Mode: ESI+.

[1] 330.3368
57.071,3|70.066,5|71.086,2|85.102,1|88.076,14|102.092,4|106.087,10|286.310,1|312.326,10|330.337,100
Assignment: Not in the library, but it fragments like Lauryldiethanolamine (CCCCCCCCCCCCN(CCO)CCO) offset by +56.0626 = +C4H8. Formula C20H43NO2, [M+H]+. Reads as C4H8 more (longer chain). The scaffold is a hypothesis. Energy setting: 27.5.
Peaks: 57.071 C4H9+; 70.066 C4H8N+; 71.086 C5H11+; 85.102 C6H13+; 88.076 C4H10NO+; 102.092 C5H12NO+; 106.087 C4H12NO2+; 312.326 C20H42NO+; 330.337 C20H44NO2+ precursor

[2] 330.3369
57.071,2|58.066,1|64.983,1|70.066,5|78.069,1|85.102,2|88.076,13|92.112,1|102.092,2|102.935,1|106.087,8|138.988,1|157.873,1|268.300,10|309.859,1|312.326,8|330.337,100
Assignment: The ion is C20H44NO2+. Estimated probability 1.00. Energy setting: 27.5.
Ranked candidates: 2-[hexadecyl(2-hydroxyethyl)amino]ethanol, CCCCCCCCCCCCCCCCN(CCO)CCO as [M+H]+: 0.32; eicosanoate, CCCCCCCCCCCCCCCCCCCC(=O)O as [M+NH4]+: 0.03; something else: 0.65
Peaks: 57.071 C4H9+; 58.066 C3H8N+; 70.066 C4H8N+; 85.102 C6H13+; 88.076 C4H10NO+; 102.092 C5H12NO+; 106.087 C4H12NO2+; 268.300 C18H38N+; 312.326 C20H42NO+; 330.337 C20H44NO2+ precursor

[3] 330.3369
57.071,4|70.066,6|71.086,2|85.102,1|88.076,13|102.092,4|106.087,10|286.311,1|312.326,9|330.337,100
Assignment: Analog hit: Lauryldiethanolamine | CCCCCCCCCCCCN(CCO)CCO | [M+H]+ | delta +56.0626 | +C4H8. Ion C20H44NO2+, neutral C20H43NO2. Most simply C4H8 more (longer chain), position undetermined. The link is tentative. Energy setting: 27.5.
Peaks: 57.071 C4H9+; 70.066 C4H8N+; 71.086 C5H11+; 85.102 C6H13+; 88.076 C4H10NO+; 102.092 C5H12NO+; 106.087 C4H12NO2+; 286.311 C18H40NO+; 312.326 C20H42NO+; 330.337 C20H44NO2+ precursor

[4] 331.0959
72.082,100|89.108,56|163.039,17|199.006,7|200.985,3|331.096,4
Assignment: Likely formula C13H18N2O6S ([M+H]+, ion C13H19N2O6S+). Estimated probability 0.95. Energy setting: 27.5.
Ranked candidates for C13H18N2O6S [M+H]+: NCCCCN=C(O)C=Cc1ccc(O)c(OS(=O)(=O)O)c1: 0.27; something else: 0.73
Peaks: 72.082 C4H10N+; 89.108 C4H13N2+; 163.039 C9H7O3+; 199.006 C8H7O4S+; 331.096 C13H19N2O6S+ precursor

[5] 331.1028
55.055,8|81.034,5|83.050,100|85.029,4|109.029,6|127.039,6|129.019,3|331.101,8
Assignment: The ion is C14H19O9+. Estimated probability 0.99. Energy setting: 27.5.
Peaks: 55.055 C4H7+; 81.034 C5H5O+; 83.050 C5H7O+; 109.029 C6H5O2+; 127.039 C6H7O3+; 331.101 C14H19O9+ precursor

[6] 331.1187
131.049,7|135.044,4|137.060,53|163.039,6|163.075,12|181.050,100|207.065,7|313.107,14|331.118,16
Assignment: Likely formula C18H18O6 ([M+H]+, ion C18H19O6+). Estimated probability 0.90. Energy setting: 27.5.
Peaks: 131.049 C9H7O+; 137.060 C8H9O2+; 163.039 C9H7O3+; 163.075 C10H11O2+; 181.050 C9H9O4+; 207.065 C11H11O4+; 313.107 C18H17O5+; 331.118 C18H19O6+ precursor

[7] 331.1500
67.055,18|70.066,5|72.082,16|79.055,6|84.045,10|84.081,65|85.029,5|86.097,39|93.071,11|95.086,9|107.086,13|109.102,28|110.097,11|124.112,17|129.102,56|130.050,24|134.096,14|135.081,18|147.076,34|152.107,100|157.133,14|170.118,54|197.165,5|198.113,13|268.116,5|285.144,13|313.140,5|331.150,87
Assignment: Best ion formula, uncertain: C14H23N2O7+. Estimated probability 0.86. Energy setting: 27.5.
Peaks: 67.055 C5H7+; 70.066 C4H8N+; 72.082 C4H10N+; 79.055 C6H7+; 84.045 C4H6NO+; 84.081 C5H10N+; 85.029 C4H5O2+; 86.097 C5H12N+; 93.071 C7H9+; 95.086 C7H11+; 107.086 C8H11+; 109.102 C8H13+; 110.097 C7H12N+; 124.112 C8H14N+; 129.102 C6H13N2O+; 130.050 C5H8NO3+; 134.096 C9H12N+; 135.081 C9H11O+; 147.076 C5H11N2O3+; 152.107 C9H14NO+; 157.133 C8H17N2O+; 170.118 C9H16NO2+; 197.165 C11H21N2O+; 198.113 C10H16NO3+; 285.144 C13H21N2O5+; 313.140 C14H21N2O6+; 331.150 C14H23N2O7+ precursor

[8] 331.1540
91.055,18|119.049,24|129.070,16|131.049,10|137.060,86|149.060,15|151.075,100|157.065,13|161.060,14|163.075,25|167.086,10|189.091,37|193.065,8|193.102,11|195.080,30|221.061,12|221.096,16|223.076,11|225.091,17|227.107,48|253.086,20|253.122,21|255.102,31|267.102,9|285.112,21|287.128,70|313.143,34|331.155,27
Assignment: The ion is C19H23O5+. Estimated probability 1.00. Energy setting: 27.5.
Peaks: 91.055 C7H7+; 119.049 C8H7O+; 129.070 C10H9+; 131.049 C9H7O+; 137.060 C8H9O2+; 149.060 C9H9O2+; 151.075 C9H11O2+; 157.065 C11H9O+; 161.060 C10H9O2+; 163.075 C10H11O2+; 167.086 C13H11+; 189.091 C12H13O2+; 193.102 C15H13+; 195.080 C14H11O+; 221.096 C16H13O+; 225.091 C15H13O2+; 227.107 C15H15O2+; 253.086 C16H13O3+; 253.122 C17H17O2+; 255.102 C16H15O3+; 267.102 C17H15O3+; 285.112 C17H17O4+; 287.128 C17H19O4+; 313.143 C19H21O4+; 331.155 C19H23O5+ precursor

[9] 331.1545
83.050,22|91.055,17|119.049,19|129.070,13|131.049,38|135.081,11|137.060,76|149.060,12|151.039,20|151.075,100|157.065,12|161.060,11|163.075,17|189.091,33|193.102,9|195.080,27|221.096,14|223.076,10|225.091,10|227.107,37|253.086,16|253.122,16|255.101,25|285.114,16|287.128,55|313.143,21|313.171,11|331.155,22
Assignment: The ion is C19H23O5+. Estimated probability 1.00. Energy setting: 27.5.
Peaks: 83.050 C5H7O+; 91.055 C7H7+; 119.049 C8H7O+; 129.070 C10H9+; 131.049 C9H7O+; 135.081 C9H11O+; 137.060 C8H9O2+; 149.060 C9H9O2+; 151.039 C8H7O3+; 151.075 C9H11O2+; 157.065 C11H9O+; 161.060 C10H9O2+; 163.075 C10H11O2+; 189.091 C12H13O2+; 193.102 C15H13+; 195.080 C14H11O+; 221.096 C16H13O+; 225.091 C15H13O2+; 227.107 C15H15O2+; 253.086 C16H13O3+; 285.114 C17H17O4+; 287.128 C17H19O4+; 313.143 C19H21O4+; 331.155 C19H23O5+ precursor

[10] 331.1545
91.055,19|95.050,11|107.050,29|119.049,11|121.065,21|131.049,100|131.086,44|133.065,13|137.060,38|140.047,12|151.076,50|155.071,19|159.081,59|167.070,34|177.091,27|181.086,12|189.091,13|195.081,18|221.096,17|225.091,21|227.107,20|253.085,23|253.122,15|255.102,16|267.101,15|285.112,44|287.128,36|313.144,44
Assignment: No annotation. Energy setting: 27.5.

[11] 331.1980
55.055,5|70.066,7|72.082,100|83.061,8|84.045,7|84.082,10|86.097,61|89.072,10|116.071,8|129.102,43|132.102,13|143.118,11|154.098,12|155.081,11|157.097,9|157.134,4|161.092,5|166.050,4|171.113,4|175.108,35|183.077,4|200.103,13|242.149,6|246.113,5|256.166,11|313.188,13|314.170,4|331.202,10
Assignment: Likely formula C14H26N4O5 ([M+H]+, ion C14H27N4O5+). Estimated probability 0.91. Energy setting: 27.5.
Peaks: 55.055 C4H7+; 70.066 C4H8N+; 72.082 C4H10N+; 83.061 C4H7N2+; 84.045 C4H6NO+; 84.082 C5H10N+; 86.097 C5H12N+; 89.072 C3H9N2O+; 116.071 C5H10NO2+; 129.102 C6H13N2O+; 132.102 C6H14NO2+; 143.118 C7H15N2O+; 154.098 C7H12N3O+; 155.081 C7H11N2O2+; 157.097 C7H13N2O2+; 161.092 C6H13N2O3+; 171.113 C8H15N2O2+; 175.108 C7H15N2O3+; 183.077 C8H11N2O3+; 200.103 C8H14N3O3+; 256.166 C12H22N3O3+; 313.188 C14H25N4O4+

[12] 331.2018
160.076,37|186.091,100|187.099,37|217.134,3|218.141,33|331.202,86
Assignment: Best ion formula, uncertain: C19H27N2O3+. Estimated probability 0.73. Energy setting: 27.5.
Peaks: 160.076 C10H10NO+; 186.091 C12H12NO+; 187.099 C12H13NO+•; 218.141 C13H18N2O+•; 331.202 C19H27N2O3+ precursor

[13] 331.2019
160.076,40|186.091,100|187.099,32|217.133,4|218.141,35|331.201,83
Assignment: Best ion formula, uncertain: C19H27N2O3+. Estimated probability 0.73. Energy setting: 27.5.
Peaks: 160.076 C10H10NO+; 186.091 C12H12NO+; 187.099 C12H13NO+•; 217.133 C13H17N2O+; 218.141 C13H18N2O+•; 331.201 C19H27N2O3+ precursor

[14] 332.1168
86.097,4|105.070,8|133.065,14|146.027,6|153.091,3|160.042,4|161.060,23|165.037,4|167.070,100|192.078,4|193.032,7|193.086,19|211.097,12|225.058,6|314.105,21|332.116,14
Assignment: Likely formula C14H21NO6S ([M+H]+, ion C14H22NO6S+). Estimated probability 0.99. Energy setting: 27.5.
Peaks: 86.097 C5H12N+; 105.070 C8H9+; 133.065 C9H9O+; 146.027 C5H8NO2S+; 160.042 C6H10NO2S+; 161.060 C10H9O2+; 165.037 C9H9OS+; 167.070 C9H11O3+; 193.086 C11H13O3+; 211.097 C11H15O4+; 225.058 C11H13O3S+; 314.105 C14H20NO5S+; 332.116 C14H22NO6S+ precursor

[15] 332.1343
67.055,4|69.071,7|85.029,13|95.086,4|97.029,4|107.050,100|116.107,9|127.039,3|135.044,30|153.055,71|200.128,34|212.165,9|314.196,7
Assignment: The ion is C14H22NO8+. Estimated probability 1.00. Energy setting: 27.5.
Peaks: 69.071 C5H9+; 85.029 C4H5O2+; 107.050 C7H7O+; 135.044 C8H7O2+; 153.055 C8H9O3+; 200.128 C10H18NO3+

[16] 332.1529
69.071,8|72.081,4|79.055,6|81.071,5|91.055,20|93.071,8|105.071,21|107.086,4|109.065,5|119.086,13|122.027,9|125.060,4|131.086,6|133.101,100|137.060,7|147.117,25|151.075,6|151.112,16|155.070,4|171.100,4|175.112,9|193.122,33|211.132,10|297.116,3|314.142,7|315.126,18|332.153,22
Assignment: The ion is C15H26NO5S+. Estimated probability 0.99. Energy setting: 27.5.
Peaks: 69.071 C5H9+; 79.055 C6H7+; 81.071 C6H9+; 91.055 C7H7+; 93.071 C7H9+; 105.071 C8H9+; 107.086 C8H11+; 109.065 C7H9O+; 119.086 C9H11+; 122.027 C3H8NO2S+; 125.060 C7H9O2+; 131.086 C10H11+; 133.101 C10H13+; 137.060 C8H9O2+; 147.117 C11H15+; 151.075 C9H11O2+; 151.112 C10H15O+; 155.070 C8H11O3+; 175.112 C12H15O+; 193.122 C12H17O2+; 211.132 C12H19O3+; 314.142 C15H24NO4S+; 315.126 C15H23O5S+; 332.153 C15H26NO5S+ precursor

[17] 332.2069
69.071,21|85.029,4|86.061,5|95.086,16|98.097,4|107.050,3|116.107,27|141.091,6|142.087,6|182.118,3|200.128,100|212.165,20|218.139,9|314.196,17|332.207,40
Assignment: Likely formula C16H29NO6 ([M+H]+, ion C16H30NO6+). Likely class: Fatty Acyls. Estimated probability 0.95. Energy setting: 27.5.
Peaks: 69.071 C5H9+; 86.061 C4H8NO+; 95.086 C7H11+; 116.107 C6H14NO+; 141.091 C8H13O2+; 142.087 C7H12NO2+; 200.128 C10H18NO3+; 212.165 C12H22NO2+; 218.139 C10H20NO4+; 314.196 C16H28NO5+; 332.207 C16H30NO6+ precursor

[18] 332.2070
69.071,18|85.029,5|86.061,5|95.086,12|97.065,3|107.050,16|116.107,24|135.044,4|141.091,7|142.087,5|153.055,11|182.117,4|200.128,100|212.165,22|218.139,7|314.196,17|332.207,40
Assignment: Likely formula C16H29NO6 ([M+H]+, ion C16H30NO6+). Estimated probability 0.95. Energy setting: 27.5.
Peaks: 69.071 C5H9+; 85.029 C4H5O2+; 86.061 C4H8NO+; 95.086 C7H11+; 107.050 C7H7O+; 116.107 C6H14NO+; 135.044 C8H7O2+; 141.091 C8H13O2+; 142.087 C7H12NO2+; 153.055 C8H9O3+; 200.128 C10H18NO3+; 212.165 C12H22NO2+; 218.139 C10H20NO4+; 314.196 C16H28NO5+; 332.207 C16H30NO6+ precursor

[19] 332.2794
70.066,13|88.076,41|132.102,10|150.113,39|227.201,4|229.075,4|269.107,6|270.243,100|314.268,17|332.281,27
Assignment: Likely formula C18H37NO4 ([M+H]+, ion C18H38NO4+). Estimated probability 0.98. Energy setting: 27.5.
Ranked candidates for C18H37NO4 [M+H]+: CCCCCCCCCCCC(=O)N(CCO)CCOCCO (in silico): 0.21; something else: 0.79
Peaks: 70.066 C4H8N+; 88.076 C4H10NO+; 132.102 C6H14NO2+; 150.113 C6H16NO3+; 227.201 C14H27O2+; 270.243 C16H32NO2+; 314.268 C18H36NO3+; 332.281 C18H38NO4+ precursor

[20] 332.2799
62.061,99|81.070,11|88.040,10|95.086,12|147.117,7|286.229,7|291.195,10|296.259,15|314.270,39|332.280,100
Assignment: Likely formula C18H37NO4 ([M+H]+, ion C18H38NO4+). Estimated probability 0.97. Energy setting: 27.5.
Ranked candidates for C18H37NO4 [M+H]+: O=C(CCCCCCCCC(O)CCCCCCO)NCCO (in silico): 0.06; CCCCCCC(O)C(O)CCCCCCCC(=O)NCCO (in silico): 0.05; something else: 0.89
Peaks: 62.061 C2H8NO+; 81.070 C6H9+; 88.040 C3H6NO2+; 95.086 C7H11+; 147.117 C11H15+; 296.259 C18H34NO2+; 314.270 C18H36NO3+; 332.280 C18H38NO4+ precursor

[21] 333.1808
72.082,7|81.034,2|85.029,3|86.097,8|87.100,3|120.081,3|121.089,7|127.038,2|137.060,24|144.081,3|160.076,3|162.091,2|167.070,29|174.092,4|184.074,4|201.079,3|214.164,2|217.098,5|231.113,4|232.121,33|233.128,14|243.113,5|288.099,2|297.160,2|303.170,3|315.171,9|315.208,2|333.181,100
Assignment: Likely formula C18H24N2O4 ([M+H]+, ion C18H25N2O4+). Estimated probability 0.81. Energy setting: 27.5.
Peaks: 72.082 C4H10N+; 81.034 C5H5O+; 85.029 C4H5O2+; 86.097 C5H12N+; 120.081 C8H10N+; 121.089 C8H11N+•; 127.038 C6H7O3+; 137.060 C8H9O2+; 144.081 C10H10N+; 160.076 C10H10NO+; 162.091 C10H12NO+; 167.070 C9H11O3+; 174.092 C11H12NO+; 184.074 C9H12O4+•; 217.098 C12H13N2O2+; 231.113 C13H15N2O2+; 232.121 C13H16N2O2+•; 233.128 C13H17N2O2+; 243.113 C14H15N2O2+; 297.160 C18H21N2O2+; 303.170 C17H23N2O3+; 315.171 C18H23N2O3+; 333.181 C18H25N2O4+ precursor

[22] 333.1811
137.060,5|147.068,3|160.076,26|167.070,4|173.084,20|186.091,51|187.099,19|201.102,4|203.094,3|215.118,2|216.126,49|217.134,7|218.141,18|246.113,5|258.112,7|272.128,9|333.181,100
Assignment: Likely formula C18H24N2O4 ([M+H]+, ion C18H25N2O4+). Estimated probability 0.92. Energy setting: 27.5.
Ranked candidates for C18H24N2O4 [M+H]+: CC(=CCC12CC[N+](C)([O-])C1[N+](C)(C)c1ccc(O)cc12)C(=O)[O-] (in silico): 0.05; CC(=CCC12c3cc(O)ccc3[N+](C)(C)C1N(C)CC2O)C(=O)[O-] (in silico): 0.04; CC(=CC(O)C12CCN(C)C1[N+](C)(C)c1ccc(O)cc12)C(=O)[O-] (in silico): 0.04; something else: 0.87
Peaks: 137.060 C8H9O2+; 160.076 C10H10NO+; 167.070 C9H11O3+; 173.084 C11H11NO+•; 186.091 C12H12NO+; 187.099 C12H13NO+•; 201.102 C12H13N2O+; 215.118 C13H15N2O+; 216.126 C13H16N2O+•; 217.134 C13H17N2O+; 218.141 C13H18N2O+•; 246.113 C14H16NO3+; 258.112 C15H16NO3+; 272.128 C16H18NO3+; 333.181 C18H25N2O4+ precursor

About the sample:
Organism listed for the study: Selaginella moellendorffii
Mass spectrometer: Q Exactive
Project: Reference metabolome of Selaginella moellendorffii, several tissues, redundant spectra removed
